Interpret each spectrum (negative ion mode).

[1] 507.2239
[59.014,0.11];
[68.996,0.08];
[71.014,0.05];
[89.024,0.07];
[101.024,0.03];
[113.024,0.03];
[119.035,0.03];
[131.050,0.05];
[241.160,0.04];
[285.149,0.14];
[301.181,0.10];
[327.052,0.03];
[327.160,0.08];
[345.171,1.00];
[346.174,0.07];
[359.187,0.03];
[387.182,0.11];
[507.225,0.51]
Likely formula C26H36O10 ([M-H]-, ion C26H35O10-). Confidence 0.98. Energy setting: 27.5.
Assigned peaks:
  59.014: C2H3O2-
  71.014: C3H3O2-
  89.024: C3H5O3-
  131.050: C9H7O-
  241.160: C17H21O-
  285.149: C18H21O3-
  301.181: C19H25O3-
  327.160: C20H23O4- (C6H12O6 lost)
  345.171: C20H25O5- (C6H10O5 lost)
  387.182: C22H27O6- (C4H8O4 lost)
  507.225: C26H35O10- precursor

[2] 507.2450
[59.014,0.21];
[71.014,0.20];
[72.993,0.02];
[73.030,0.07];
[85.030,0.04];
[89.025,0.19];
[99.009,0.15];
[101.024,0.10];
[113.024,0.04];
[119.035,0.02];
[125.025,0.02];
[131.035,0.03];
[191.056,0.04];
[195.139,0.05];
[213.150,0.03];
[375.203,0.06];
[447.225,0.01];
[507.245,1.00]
Likely formula C23H40O12 ([M-H]-, ion C23H39O12-). Class: Fatty Acyls. Confidence 0.97. Energy setting: 27.5.
Assigned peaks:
  59.014: C2H3O2-
  71.014: C3H3O2-
  72.993: C2HO3-
  73.030: C3H5O2-
  85.030: C4H5O2-
  89.025: C3H5O3-
  99.009: C4H3O3-
  101.024: C4H5O3-
  113.024: C5H5O3-
  119.035: C4H7O4-
  125.025: C6H5O3-
  131.035: C5H7O4-
  191.056: C7H11O6-
  195.139: C12H19O2-
  213.150: C12H21O3-
  375.203: C18H31O8- (C5H8O4 lost)
  447.225: C21H35O10- (C2H4O2 lost)
  507.245: C23H39O12- precursor

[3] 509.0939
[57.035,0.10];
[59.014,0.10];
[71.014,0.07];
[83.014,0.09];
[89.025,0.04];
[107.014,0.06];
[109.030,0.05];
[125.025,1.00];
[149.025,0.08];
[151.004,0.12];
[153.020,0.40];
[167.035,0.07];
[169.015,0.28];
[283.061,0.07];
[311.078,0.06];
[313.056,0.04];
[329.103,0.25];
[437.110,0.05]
Likely formula C22H22O14 ([M-H]-, ion C22H21O14-). Confidence 0.83. Energy setting: 27.5.
Assigned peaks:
  57.035: C3H5O-
  59.014: C2H3O2-
  71.014: C3H3O2-
  83.014: C4H3O2-
  89.025: C3H5O3-
  109.030: C6H5O2-
  125.025: C6H5O3-
  149.025: C8H5O3-
  153.020: C7H5O4-
  167.035: C8H7O4-
  169.015: C7H5O5-
  283.061: C16H11O5-
  311.078: C14H15O8- (C8H6O6 lost)
  313.056: C13H13O9- (C9H8O5 lost)
  329.103: C18H17O6- (C4H4O8 lost)
  437.110: C20H21O11- (C2O3 lost)

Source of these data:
Species named by the depositors: Persicaria chinensis
Instrument: Q Exactive
Title: Reference metabolome of Persicaria chinensis, several tissues, redundant spectra removed
